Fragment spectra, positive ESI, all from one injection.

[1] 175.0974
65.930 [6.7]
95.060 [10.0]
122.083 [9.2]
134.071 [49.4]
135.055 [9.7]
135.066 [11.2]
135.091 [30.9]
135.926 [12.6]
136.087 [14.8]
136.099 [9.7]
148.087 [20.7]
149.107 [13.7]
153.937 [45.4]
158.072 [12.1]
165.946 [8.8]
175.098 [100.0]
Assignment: Composition C9H11N4+; not identified further. Confidence 0.97. tR 549 s.
Peak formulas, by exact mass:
- m/z 175.098 precursor
- m/z 158.072 C9H8N3+ loss of NH3
- m/z 148.087 C8H10N3+ loss of HCN
- m/z 136.087 C7H10N3+ loss of C2HN
- m/z 135.091 C8H11N2+ loss of CN2
- m/z 135.066 C6H7N4+ loss of C3H4
- m/z 134.071 C7H8N3+ loss of C2H3N
- m/z 95.060 C5H7N2+ loss of C4H4N2

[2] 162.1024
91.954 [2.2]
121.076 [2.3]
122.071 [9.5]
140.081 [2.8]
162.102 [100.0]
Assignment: Likely formula C9H11N3 ([M+H]+, ion C9H12N3+). Confidence 0.90. tR 573 s.
Peak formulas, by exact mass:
- m/z 162.102 precursor
- m/z 122.071 C6H8N3+ loss of C3H4
- m/z 121.076 C7H9N2+ loss of C2H3N

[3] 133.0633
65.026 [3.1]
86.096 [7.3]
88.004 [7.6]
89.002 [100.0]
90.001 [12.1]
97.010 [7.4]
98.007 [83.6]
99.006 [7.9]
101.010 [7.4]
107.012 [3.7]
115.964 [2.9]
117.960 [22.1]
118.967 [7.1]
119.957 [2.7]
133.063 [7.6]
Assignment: No confident match or formula. tR 580 s.

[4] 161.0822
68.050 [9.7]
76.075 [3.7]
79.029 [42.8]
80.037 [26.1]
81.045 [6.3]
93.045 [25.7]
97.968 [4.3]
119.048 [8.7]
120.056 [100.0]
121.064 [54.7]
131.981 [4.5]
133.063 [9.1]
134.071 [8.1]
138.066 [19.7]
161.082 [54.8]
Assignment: Composition C8H9N4+; not identified further. Confidence 1.00. tR 592 s.
Peak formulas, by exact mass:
- m/z 161.082 precursor
- m/z 134.071 C7H8N3+ loss of HCN
- m/z 121.064 C6H7N3+•
- m/z 120.056 C6H6N3+ loss of C2H3N
- m/z 93.045 C5H5N2+ loss of C3H4N2
- m/z 81.045 C4H5N2+ loss of C4H4N2
- m/z 80.037 C4H4N2+•
- m/z 79.029 C4H3N2+ loss of C4H6N2
- m/z 68.050 C4H6N+ loss of C4H3N3

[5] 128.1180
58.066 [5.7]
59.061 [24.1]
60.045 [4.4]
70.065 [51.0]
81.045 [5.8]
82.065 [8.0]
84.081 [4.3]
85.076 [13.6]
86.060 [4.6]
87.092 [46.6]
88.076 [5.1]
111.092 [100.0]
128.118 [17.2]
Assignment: Composition C6H14N3+; not identified further. Confidence 1.00. tR 669 s.
Peak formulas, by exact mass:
- m/z 128.118 precursor
- m/z 111.092 C6H11N2+ loss of NH3
- m/z 87.092 C4H11N2+ loss of C2H3N
- m/z 85.076 C4H9N2+ loss of C2H5N
- m/z 84.081 C5H10N+ loss of CH4N2
- m/z 82.065 C5H8N+ loss of CH6N2
- m/z 70.065 C4H8N+ loss of C2H6N2
- m/z 59.061 C2H7N2+ loss of C4H7N
- m/z 58.066 C3H8N+ loss of C3H6N2

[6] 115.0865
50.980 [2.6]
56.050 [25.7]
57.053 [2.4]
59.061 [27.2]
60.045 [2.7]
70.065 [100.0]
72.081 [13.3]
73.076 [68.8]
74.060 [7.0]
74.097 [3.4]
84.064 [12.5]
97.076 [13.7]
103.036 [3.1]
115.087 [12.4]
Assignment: Likely formula C5H10N2O ([M+H]+, ion C5H11N2O+). Confidence 0.74. tR 674 s.
Peak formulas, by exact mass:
- m/z 115.087 precursor
- m/z 97.076 C5H9N2+ loss of H2O
- m/z 74.060 C3H8NO+ loss of C2H3N
- m/z 73.076 C3H9N2+ loss of C2H2O
- m/z 72.081 C4H10N+ loss of HNCO
- m/z 70.065 C4H8N+ loss of CH3NO
- m/z 59.061 C2H7N2+ loss of C3H4O
- m/z 56.050 C3H6N+ loss of C2H5NO
Possible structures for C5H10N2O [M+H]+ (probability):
- N-ethanimidoyl-N-methylacetamide, CC(=N)N(C)C(C)=O: 10%
- none of these: 90%

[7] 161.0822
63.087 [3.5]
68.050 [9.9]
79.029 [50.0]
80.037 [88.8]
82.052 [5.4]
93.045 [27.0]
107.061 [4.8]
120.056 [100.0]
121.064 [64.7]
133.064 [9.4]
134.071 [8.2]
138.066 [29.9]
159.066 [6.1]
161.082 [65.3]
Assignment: Composition C8H9N4+; not identified further. Confidence 1.00. tR 684 s.
Peak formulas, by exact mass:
- m/z 161.082 precursor
- m/z 134.071 C7H8N3+ loss of HCN
- m/z 121.064 C6H7N3+•
- m/z 120.056 C6H6N3+ loss of C2H3N
- m/z 107.061 C6H7N2+ loss of C2H2N2
- m/z 93.045 C5H5N2+ loss of C3H4N2
- m/z 80.037 C4H4N2+•
- m/z 79.029 C4H3N2+ loss of C4H6N2
- m/z 68.050 C4H6N+ loss of C4H3N3

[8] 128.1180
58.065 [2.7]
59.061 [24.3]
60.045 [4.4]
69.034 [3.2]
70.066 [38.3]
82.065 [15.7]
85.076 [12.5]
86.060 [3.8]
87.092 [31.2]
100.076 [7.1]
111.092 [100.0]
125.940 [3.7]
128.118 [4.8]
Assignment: Composition C6H14N3+; not identified further. Confidence 1.00. tR 699 s.
Peak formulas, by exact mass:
- m/z 128.118 precursor
- m/z 111.092 C6H11N2+ loss of NH3
- m/z 87.092 C4H11N2+ loss of C2H3N
- m/z 85.076 C4H9N2+ loss of C2H5N
- m/z 82.065 C5H8N+ loss of CH6N2
- m/z 70.066 C4H8N+ loss of C2H6N2
- m/z 59.061 C2H7N2+ loss of C4H7N

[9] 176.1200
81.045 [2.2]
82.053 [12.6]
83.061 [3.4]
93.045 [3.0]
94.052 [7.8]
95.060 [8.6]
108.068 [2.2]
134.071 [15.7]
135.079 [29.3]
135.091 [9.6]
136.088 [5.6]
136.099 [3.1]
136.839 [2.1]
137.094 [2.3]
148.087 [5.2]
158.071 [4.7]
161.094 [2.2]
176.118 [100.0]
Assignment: Composition C10H14N3+; not identified further. Confidence 0.91. tR 703 s.
Peak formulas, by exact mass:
- m/z 176.118 precursor
- m/z 148.087 C8H10N3+ loss of C2H4
- m/z 136.099 C8H12N2+•
- m/z 136.088 C7H10N3+ loss of C3H4
- m/z 135.091 C8H11N2+ loss of C2H3N
- m/z 135.079 C7H9N3+•
- m/z 134.071 C7H8N3+ loss of C3H6
- m/z 95.060 C5H7N2+ loss of C5H7N
- m/z 94.052 C5H6N2+•
- m/z 93.045 C5H5N2+ loss of C5H9N
- m/z 83.061 C4H7N2+ loss of C6H7N
- m/z 81.045 C4H5N2+ loss of C6H9N

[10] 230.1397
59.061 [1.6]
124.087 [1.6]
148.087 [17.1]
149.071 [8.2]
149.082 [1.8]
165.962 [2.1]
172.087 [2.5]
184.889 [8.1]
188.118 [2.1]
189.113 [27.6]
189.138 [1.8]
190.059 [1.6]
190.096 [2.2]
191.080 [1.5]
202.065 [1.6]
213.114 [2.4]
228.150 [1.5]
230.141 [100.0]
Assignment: Composition C12H16N5+; not identified further. Confidence 0.94. tR 704 s.
Peak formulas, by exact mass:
- m/z 230.141 precursor
- m/z 213.114 C12H13N4+ loss of NH3
- m/z 189.113 C10H13N4+ loss of C2H3N
- m/z 188.118 C11H14N3+ loss of CH2N2
- m/z 172.087 C10H10N3+ loss of C2H6N2
- m/z 149.082 C7H9N4+ loss of C5H7N
- m/z 148.087 C8H10N3+ loss of C4H6N2
- m/z 124.087 C6H10N3+
- m/z 59.061 C2H7N2+

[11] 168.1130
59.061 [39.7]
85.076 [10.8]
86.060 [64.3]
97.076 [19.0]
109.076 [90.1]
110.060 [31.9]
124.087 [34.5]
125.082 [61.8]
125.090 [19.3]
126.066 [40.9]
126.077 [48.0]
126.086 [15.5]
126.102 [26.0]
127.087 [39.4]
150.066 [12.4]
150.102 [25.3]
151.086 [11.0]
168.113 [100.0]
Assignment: Composition C8H14N3O+; not identified further. Confidence 0.96. tR 705 s.
Peak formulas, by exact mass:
- m/z 168.113 precursor
- m/z 151.086 C8H11N2O+ loss of NH3
- m/z 150.102 C8H12N3+ loss of H2O
- m/z 127.087 C6H11N2O+ loss of C2H3N
- m/z 126.102 C6H12N3+ loss of C2H2O
- m/z 126.066 C5H8N3O+ loss of C3H6
- m/z 124.087 C6H10N3+ loss of C2H4O
- m/z 110.060 C6H8NO+ loss of C2H6N2
- m/z 109.076 C6H9N2+ loss of C2H5NO
- m/z 97.076 C5H9N2+ loss of C3H5NO
- m/z 86.060 C4H8NO+ loss of C4H6N2
- m/z 85.076 C4H9N2+ loss of C4H5NO
- m/z 59.061 C2H7N2+

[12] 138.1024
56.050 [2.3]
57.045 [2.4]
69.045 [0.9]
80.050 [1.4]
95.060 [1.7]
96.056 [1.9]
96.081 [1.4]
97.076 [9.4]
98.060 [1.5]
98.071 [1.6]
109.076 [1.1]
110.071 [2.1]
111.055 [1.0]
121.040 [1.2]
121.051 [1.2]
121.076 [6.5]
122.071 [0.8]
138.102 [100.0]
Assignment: Composition C7H12N3+; not identified further. Confidence 1.00. tR 706 s.
Peak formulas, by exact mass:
- m/z 138.102 precursor
- m/z 122.071 C6H8N3+ loss of CH4
- m/z 121.076 C7H9N2+ loss of NH3
- m/z 110.071 C5H8N3+ loss of C2H4
- m/z 109.076 C6H9N2+ loss of CH3N
- m/z 98.071 C4H8N3+ loss of C3H4
- m/z 97.076 C5H9N2+ loss of C2H3N
- m/z 96.081 C6H10N+ loss of CH2N2
- m/z 96.056 C4H6N3+ loss of C3H6
- m/z 95.060 C5H7N2+ loss of C2H5N
- m/z 80.050 C5H6N+ loss of C2H6N2
- m/z 69.045 C3H5N2+ loss of C4H7N
- m/z 57.045 C2H5N2+ loss of C5H7N
- m/z 56.050 C3H6N+ loss of C4H6N2

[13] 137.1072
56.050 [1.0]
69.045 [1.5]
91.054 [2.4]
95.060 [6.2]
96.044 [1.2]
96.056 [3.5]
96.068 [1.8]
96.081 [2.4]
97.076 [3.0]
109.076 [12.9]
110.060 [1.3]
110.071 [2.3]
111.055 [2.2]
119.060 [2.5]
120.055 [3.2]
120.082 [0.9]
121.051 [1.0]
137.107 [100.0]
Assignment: Composition C8H13N2+; not identified further. Confidence 0.98. tR 708 s.
Peak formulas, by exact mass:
- m/z 137.107 precursor
- m/z 120.082 C8H10N+ loss of NH3
- m/z 109.076 C6H9N2+ loss of C2H4
- m/z 97.076 C5H9N2+ loss of C3H4
- m/z 96.081 C6H10N+ loss of C2H3N
- m/z 95.060 C5H7N2+ loss of C3H6
- m/z 91.054 C7H7+ loss of CH6N2
- m/z 69.045 C3H5N2+ loss of C5H8
- m/z 56.050 C3H6N+ loss of C5H7N
Possible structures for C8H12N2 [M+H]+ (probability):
- 2-ethyl-3,5-dimethylpyrazine, CCc1ncc(C)nc1C: 14%
- 2,3,5,6-Tetramethylpyrazine, Cc1nc(C)c(C)nc1C: 6%
- 3-Ethyl-2,5-dimethylpyrazine, CCc1nc(C)cnc1C: 6%
- 2-Isopropyl-5-methylpyrazine, Cc1cnc(C(C)C)cn1: 4%
- 5-Ethyl-2,3-dimethylpyrazine, CCc1cnc(C)c(C)n1: 3%
- none of these: 67%

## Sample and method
Sample origin: Homo sapiens
Mass spectrometer: Q Exactive
Preparation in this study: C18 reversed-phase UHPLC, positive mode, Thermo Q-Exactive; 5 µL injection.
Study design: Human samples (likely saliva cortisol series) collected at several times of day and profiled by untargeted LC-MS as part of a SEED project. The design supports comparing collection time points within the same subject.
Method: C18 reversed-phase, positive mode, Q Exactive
Time: 19:00
Data set: SEED - - part 1 Jan 2018
Tags: SEED, Human
Accession: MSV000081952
